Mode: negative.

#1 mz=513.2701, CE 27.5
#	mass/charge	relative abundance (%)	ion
1	291.1964	100	C18H27O3-
2	59.0137	62	C2H3O2-
3	165.1285	13	C11H17O-
4	292.2013	7
5	71.0138	6	C3H3O2-
6	113.0245	6	C5H5O3-
7	101.0242	6	C4H5O3-
8	273.1854	6
9	247.2068	5	C17H27O-
10	333.2087	5	C20H29O4-
What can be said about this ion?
Composition C26H41O10-; not identified further.

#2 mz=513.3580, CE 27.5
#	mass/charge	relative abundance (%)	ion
1	513.3579	100	C32H49O5- (precursor)
2	495.3476	66	C32H47O4- (H2O lost)
3	59.0138	34	C2H3O2-
4	449.3421	10	C31H45O2- (CH2O2 + H2O lost)
5	496.3511	7
6	483.3478	4	C31H47O4- (CH2O lost)
7	441.3344	2
8	481.3337	2
9	450.3462	1
10	71.0676	1
What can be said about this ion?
Composition C32H49O5-; not identified further.

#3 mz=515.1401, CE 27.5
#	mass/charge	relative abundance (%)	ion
1	191.0560	100	C7H11O6-
2	161.0243	56	C9H5O3-
3	515.1394	49	C22H27O14- (precursor)
4	323.0769	39	C15H15O8-
5	177.0191	16	C9H5O4-
6	85.0295	12	C4H5O2-
7	133.0295	11	C8H5O2-
8	93.0345	6	C6H5O-
9	179.0347	4	C9H7O4-
10	135.0452	4
What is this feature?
Composition C22H27O14-; not identified further.

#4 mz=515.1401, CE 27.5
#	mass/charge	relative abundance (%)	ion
1	191.0560	100	C7H11O6-
2	161.0243	50	C9H5O3-
3	323.0769	45	C15H15O8-
4	515.1403	39	C22H27O14- (precursor)
5	85.0295	10	C4H5O2-
6	133.0296	8	C8H5O2-
7	93.0345	7	C6H5O-
8	135.0450	7	C8H7O2-
9	179.0348	6	C9H7O4-
10	160.0162	4
Identity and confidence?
Composition C22H27O14-; not identified further.

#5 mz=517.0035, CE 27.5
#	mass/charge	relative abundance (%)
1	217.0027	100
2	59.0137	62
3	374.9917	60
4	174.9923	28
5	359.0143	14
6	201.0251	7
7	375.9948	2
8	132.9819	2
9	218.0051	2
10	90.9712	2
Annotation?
Unassigned.

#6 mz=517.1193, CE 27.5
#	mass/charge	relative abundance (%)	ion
1	517.1187	100	C21H25O15- (precursor)
2	152.0114	56	C7H4O4-•
3	208.0010	47
4	178.9985	16
5	124.0166	7	C6H4O3-•
6	151.0036	6
7	209.0087	5	C9H5O6-
8	123.0084	3
9	193.0136	2
10	125.0246	2
Identity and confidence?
Likely formula C21H26O15 ([M-H]-, ion C21H25O15-).

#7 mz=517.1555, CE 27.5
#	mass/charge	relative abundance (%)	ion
1	517.1559	100	C22H29O14- (precursor)
2	175.0399	88	C10H7O3-
3	160.0165	76
4	193.0503	64	C10H9O4-
5	235.0610	53	C12H11O5-
6	134.0372	43	C8H6O2-•
7	59.0137	21	C2H3O2-
8	191.0714	17	C11H11O3-
9	71.0137	16	C3H3O2-
10	61.9883	16
Annotation?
Composition C22H29O14-; not identified further. Likely class: Cinnamic acids and derivatives.

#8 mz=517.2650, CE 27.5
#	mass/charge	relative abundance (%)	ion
1	59.0138	100	C2H3O2-
2	96.9601	8
3	61.9883	6
4	113.0245	4	C5H5O3-
5	71.0138	4
6	101.0245	4
7	89.0243	3
8	397.2232	3
9	161.0452	2
10	73.0295	2
Best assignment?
Composition C25H41O11-; not identified further.

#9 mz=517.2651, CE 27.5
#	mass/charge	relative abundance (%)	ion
1	59.0138	100	C2H3O2-
2	71.0138	6	C3H3O2-
3	101.0244	5	C4H5O3-
4	113.0245	5	C5H5O3-
5	73.0294	4	C3H5O2-
6	397.2231	3
7	89.0244	3
8	161.0456	3
9	61.9884	2
10	119.0348	2
What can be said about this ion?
Composition C25H41O11-; not identified further.

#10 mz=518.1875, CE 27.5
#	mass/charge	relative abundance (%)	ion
1	61.9883	100
2	59.0138	48	C2H3O2-
3	357.1340	21	C20H21O6-
4	101.0244	18	C4H5O3-
5	83.0138	14	C4H3O2-
6	73.0294	12	C3H5O2-
7	71.0138	9	C3H3O2-
8	161.0454	8	C6H9O5-
9	113.0244	7	C5H5O3-
10	89.0245	4
Identity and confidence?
Ion formula probably C22H32NO13-.

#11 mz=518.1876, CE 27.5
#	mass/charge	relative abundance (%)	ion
1	61.9883	100
2	59.0138	26	C2H3O2-
3	101.0244	4
4	71.0138	4
5	73.0294	3
6	113.0245	2
7	89.0244	2
8	411.2010	1
9	83.0139	1
10	161.0458	1
What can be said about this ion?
Ion formula probably C22H32NO13-.

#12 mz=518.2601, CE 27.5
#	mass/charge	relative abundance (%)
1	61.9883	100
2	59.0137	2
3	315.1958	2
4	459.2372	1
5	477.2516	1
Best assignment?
Not annotated.

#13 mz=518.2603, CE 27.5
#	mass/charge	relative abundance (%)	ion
1	61.9883	100
2	455.2644	15
3	59.0137	5	C2H3O2-
4	315.1962	4
5	71.0139	2
6	293.2133	1
7	287.2030	1
8	456.2701	1
9	101.0245	1
10	89.0245	1
Identity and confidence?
Formula only (level 4): ion C23H35F3N5O5-; adduct uncertain.

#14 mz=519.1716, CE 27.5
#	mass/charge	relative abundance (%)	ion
1	519.1704	100	C22H31O14- (precursor)
2	190.0270	67	C10H6O4-•
3	205.0504	66	C11H9O4-
4	223.0610	47	C11H11O5-
5	59.0138	38	C2H3O2-
6	89.0244	31	C3H5O3-
7	71.0138	30	C3H3O2-
8	164.0478	24	C9H8O3-•
9	175.0035	21
10	149.0246	20	C8H5O3-
What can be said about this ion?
Composition C22H31O14-; not identified further. Likely class: Fatty Acyls.

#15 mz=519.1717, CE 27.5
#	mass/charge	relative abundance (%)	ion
1	519.1707	100	C22H31O14- (precursor)
2	205.0505	73	C11H9O4-
3	190.0271	69	C10H6O4-•
4	223.0611	49	C11H11O5-
5	59.0138	48	C2H3O2-
6	71.0138	37	C3H3O2-
7	89.0244	34	C3H5O3-
8	164.0480	27	C9H8O3-•
9	149.0244	23	C8H5O3-
10	101.0244	21	C4H5O3-
Annotation?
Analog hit: Sibiricose A1 | COc1cc(C=CC(=O)OCC2OC(OC3(CO)OC(CO)C(O)C3O)C(O)C(O)C2O)cc(OC)c1O | [M-H]- | delta -27.9949 | -CO. Likely C22H32O14, observed as [M-H]-. Treat the relationship as a lead only.

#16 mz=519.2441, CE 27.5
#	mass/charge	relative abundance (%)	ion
1	59.0138	100	C2H3O2-
2	71.0138	80	C3H3O2-
3	477.2338	67	C22H37O11- (C2H2O lost)
4	101.0244	61	C4H5O3-
5	519.2440	45	C24H39O12- (precursor)
6	113.0245	38	C5H5O3-
7	85.0295	37	C4H5O2-
8	161.0454	30	C6H9O5-
9	73.0294	27	C3H5O2-
10	83.0138	15	C4H3O2-
Best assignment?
Composition C24H39O12-; not identified further.

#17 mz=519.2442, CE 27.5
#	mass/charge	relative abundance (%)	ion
1	59.0138	100	C2H3O2-
2	415.2338	45	C21H35O8-
3	71.0138	33	C3H3O2-
4	113.0246	32	C5H5O3-
5	101.0245	19	C4H5O3-
6	89.0244	19	C3H5O3-
7	73.0294	16	C3H5O2-
8	85.0295	13	C4H5O2-
9	145.0296	11	C9H5O2-
10	161.0453	9	C6H9O5-
What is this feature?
Composition C24H39O12-; not identified further.

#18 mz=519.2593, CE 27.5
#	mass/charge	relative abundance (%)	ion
1	287.2014	100	C19H27O2-
2	315.1961	99
3	519.2621	73	C28H39O9- (precursor)
4	477.2487	42
5	459.2385	38	C26H35O7- (C2H4O2 lost)
6	59.0138	34	C2H3O2-
7	269.0816	31	C16H13O4-
8	83.0138	16	C4H3O2-
9	285.1857	14	C19H25O2-
10	504.1790	14
Annotation?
Composition C28H39O9-; not identified further.

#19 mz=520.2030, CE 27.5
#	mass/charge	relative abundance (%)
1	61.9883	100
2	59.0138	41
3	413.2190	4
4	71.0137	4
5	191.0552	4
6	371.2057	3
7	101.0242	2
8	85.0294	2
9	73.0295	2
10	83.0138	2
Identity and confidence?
No annotation.

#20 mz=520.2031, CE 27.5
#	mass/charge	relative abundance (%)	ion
1	61.9883	100
2	59.0137	19	C2H3O2-
3	73.0294	8	C3H5O2-
4	163.0399	7	C9H7O3-
5	101.0244	7	C4H5O3-
6	71.0138	5	C3H3O2-
7	315.1236	5
8	119.0502	4	C8H7O-
9	113.0248	3
10	161.0454	3
Best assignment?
Formula only (level 4): ion C22H34NO13-; adduct uncertain.

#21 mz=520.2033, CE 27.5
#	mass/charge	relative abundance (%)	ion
1	61.9883	100
2	59.0138	54	C2H3O2-
3	413.2181	5	C21H33O8-
4	71.0138	3
5	101.0246	2
6	60.0171	2
7	85.0297	2
8	113.0245	1
9	89.0245	1
10	400.2440	1
Annotation?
The ion is best explained as C22H34NO13-.

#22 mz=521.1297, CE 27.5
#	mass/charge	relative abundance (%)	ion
1	521.1285	100	C24H25O13- (precursor)
2	152.0114	53	C7H4O4-•
3	108.0217	53	C6H4O2-•
4	190.0270	21	C10H6O4-•
5	109.0296	20	C6H5O2-
6	153.0193	18	C7H5O4-
7	205.0504	16	C11H9O4-
8	59.0138	16	C2H3O2-
9	191.0349	16	C10H7O4-
10	315.0715	14
Annotation?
Composition C24H25O13-; not identified further. Likely class: Organooxygen compounds.

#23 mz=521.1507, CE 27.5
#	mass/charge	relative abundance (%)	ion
1	521.1498	100	C21H29O15- (precursor)
2	389.1086	94	C16H21O11-
3	139.0401	84	C7H7O3-
4	65.0396	56	C5H5-
5	165.0555	50	C9H9O3-
6	183.0660	41	C9H11O4-
7	121.0660	40	C8H9O-
8	345.1186	35
9	71.0138	32	C3H3O2-
10	59.0138	31	C2H3O2-
Annotation?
Likely formula C21H30O15 ([M-H]-, ion C21H29O15-).

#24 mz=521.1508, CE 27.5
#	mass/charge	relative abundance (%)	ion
1	521.1504	100	C21H29O15- (precursor)
2	139.0400	37	C7H7O3-
3	165.0556	24	C9H9O3-
4	65.0396	24	C5H5-
5	389.1086	21	C16H21O11-
6	59.0137	20	C2H3O2-
7	183.0661	20	C9H11O4-
8	149.0454	19	C5H9O5-
9	121.0658	17	C8H9O-
10	71.0137	13	C3H3O2-
Identity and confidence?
Composition C21H29O15-; not identified further.

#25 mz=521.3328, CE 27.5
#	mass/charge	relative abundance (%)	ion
1	59.0138	100	C2H3O2-
2	461.3115	45
3	521.3326	32	C26H49O10- (precursor)
4	479.3222	20	C24H47O9- (C2H2O lost)
5	287.2015	18
6	71.0138	14	C3H3O2-
7	101.0244	10	C4H5O3-
8	317.2119	10
9	317.2686	8
10	113.0245	8	C5H5O3-
What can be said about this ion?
Composition C26H49O10-; not identified further.

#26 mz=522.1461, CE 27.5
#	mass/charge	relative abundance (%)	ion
1	61.9883	100
2	459.1506	27
3	161.0243	21	C9H5O3-
4	133.0296	4
5	145.0295	3
6	88.9880	3
7	460.1526	2
8	59.0138	2
9	179.0349	2
10	135.0454	1
Annotation?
Formula only (level 4): ion C20H28NO15-; adduct uncertain.

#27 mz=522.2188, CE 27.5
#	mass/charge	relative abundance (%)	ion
1	61.9883	100
2	59.0137	15	C2H3O2-
3	73.0294	6	C3H5O2-
4	101.0243	5	C4H5O3-
5	161.0456	3
6	113.0243	2
7	71.0136	2
8	149.0458	1
9	83.0140	1
10	89.0247	1
What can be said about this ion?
Precursor ion composition C22H36NO13-; no structure assigned.

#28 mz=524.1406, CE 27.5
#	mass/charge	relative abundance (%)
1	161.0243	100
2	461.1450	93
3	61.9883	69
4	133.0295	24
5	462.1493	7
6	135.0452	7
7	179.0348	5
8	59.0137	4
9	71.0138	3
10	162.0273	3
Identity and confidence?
No annotation.

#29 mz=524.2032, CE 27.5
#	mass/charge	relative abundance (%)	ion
1	524.2032	100	C27H30N3O8- (precursor)
2	152.0716	40	C8H10NO2-
3	122.0612	22	C7H8NO-
4	283.1085	22	C16H15N2O3-
5	492.1770	14
6	239.1187	9	C15H15N2O-
7	295.1082	8
8	448.1873	8
9	190.0508	6	C10H8NO3-
10	61.9883	4
What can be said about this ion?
Composition C27H30N3O8-; not identified further. Likely class: Tetrapyrroles and derivatives.

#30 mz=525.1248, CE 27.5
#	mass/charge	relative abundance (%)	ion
1	255.0508	100	C11H11O7-
2	525.1237	74	C23H25O14- (precursor)
3	195.0297	59	C9H7O5-
4	153.0193	44	C7H5O4-
5	481.1343	39
6	139.0400	27	C7H7O3-
7	109.0294	24	C6H5O2-
8	65.0396	21	C5H5-
9	165.0554	14	C9H9O3-
10	183.0661	14	C9H11O4-
Identity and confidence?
Likely formula C23H26O14 ([M-H]-, ion C23H25O14-).

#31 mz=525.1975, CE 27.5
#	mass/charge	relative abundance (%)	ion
1	525.1976	100	C25H33O12- (precursor)
2	205.0504	76	C11H9O4-
3	190.0270	73	C10H6O4-•
4	465.2335	38
5	61.9883	31
6	175.0036	25
7	223.0611	22	C11H11O5-
8	164.0478	13	C9H8O3-•
9	149.0242	12	C8H5O3-
10	71.0138	12	C3H3O2-
Best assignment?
Composition C25H33O12-; not identified further. Likely class: Cinnamic acids and derivatives.

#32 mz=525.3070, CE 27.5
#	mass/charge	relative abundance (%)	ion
1	59.0137	100	C2H3O2-
2	71.0137	15	C3H3O2-
3	101.0243	10	C4H5O3-
4	73.0294	9	C3H5O2-
5	113.0244	9	C5H5O3-
6	89.0244	6	C3H5O3-
7	85.0294	3
8	161.0453	3
9	83.0138	3
10	119.0349	3
Identity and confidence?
Likely formula C28H46O9 ([M-H]-, ion C28H45O9-).

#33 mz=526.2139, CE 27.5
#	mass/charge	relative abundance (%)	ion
1	61.9883	100
2	87.0451	35	C4H7O2-
3	59.0138	22	C2H3O2-
4	71.0138	2
5	101.0246	1
6	419.2288	1
7	73.0295	1
What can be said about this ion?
Formula only (level 4): ion C21H36NO14-; adduct uncertain.

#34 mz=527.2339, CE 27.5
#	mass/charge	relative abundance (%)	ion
1	467.2131	100	C20H35O12- (C2H4O2 lost)
2	59.0138	87	C2H3O2-
3	85.0295	48	C4H5O2-
4	71.0138	17	C3H3O2-
5	101.0245	10	C4H5O3-
6	161.0456	9	C6H9O5-
7	113.0245	8	C5H5O3-
8	305.1607	8	C14H25O7-
9	145.0505	7	C6H9O4-
10	191.0557	7	C7H11O6-
Identity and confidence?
Composition C22H39O14-; not identified further.

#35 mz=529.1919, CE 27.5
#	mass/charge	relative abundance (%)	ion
1	59.0137	100	C2H3O2-
2	73.0294	81	C3H5O2-
3	101.0244	50	C4H5O3-
4	263.1284	44
5	187.1127	43	C13H15O-
6	71.0138	34	C3H3O2-
7	83.0138	17	C4H3O2-
8	219.1389	15	C14H19O2-
9	113.0242	14	C5H5O3-
10	161.0455	12	C6H9O5-
What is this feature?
Composition C24H33O13-; not identified further.

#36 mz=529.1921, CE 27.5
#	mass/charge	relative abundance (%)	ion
1	59.0138	100	C2H3O2-
2	73.0295	93	C3H5O2-
3	263.1285	77
4	101.0244	58	C4H5O3-
5	187.1126	52	C13H15O-
6	71.0138	36	C3H3O2-
7	219.1388	17	C14H19O2-
8	83.0139	17	C4H3O2-
9	99.0452	14	C5H7O2-
10	161.0456	13	C6H9O5-
Best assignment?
Composition C24H33O13-; not identified further.

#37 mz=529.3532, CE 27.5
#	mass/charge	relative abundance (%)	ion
1	59.0138	100	C2H3O2-
2	191.0559	6	C7H11O6-
3	399.1499	2
4	471.3480	2
5	85.0296	1
6	61.9882	1
7	283.1349	1
Which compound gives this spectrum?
Ion formula probably C32H49O6-.

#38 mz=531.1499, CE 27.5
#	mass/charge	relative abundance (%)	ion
1	145.0294	100	C9H5O2-
2	487.1604	48
3	117.0346	34	C8H5O-
4	163.0399	24	C9H7O3-
5	119.0502	17	C8H7O-
6	61.9882	7
7	488.1642	5
8	59.0138	4	C2H3O2-
9	146.0327	3
10	123.0452	2
What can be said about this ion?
Likely formula C26H28O12 ([M-H]-, ion C26H27O12-).
Structure candidates for C26H28O12 [M-H]-, most likely first: COc1cc(C=CC(=O)OC2OC(CO)C(O)C(O)C2OC(=O)C=Cc2ccc(O)cc2)cc(OC)c1O (in silico): 6%; COc1cc(C=CC(=O)OCC2OC(OC(=O)C=Cc3ccc(O)cc3)C(O)C(O)C2O)cc(OC)c1O (in silico): 5%; COc1cc(C=CC(=O)OC2C(OC(=O)C=Cc3ccc(O)cc3)OC(CO)C(O)C2O)cc(OC)c1O (in silico): 4%; not listed: 85%

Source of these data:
Organism listed for the study: Forsythia viridissima
Acquired on: Q Exactive
Project: Reference metabolome of Forsythia viridissima, several tissues, redundant spectra removed
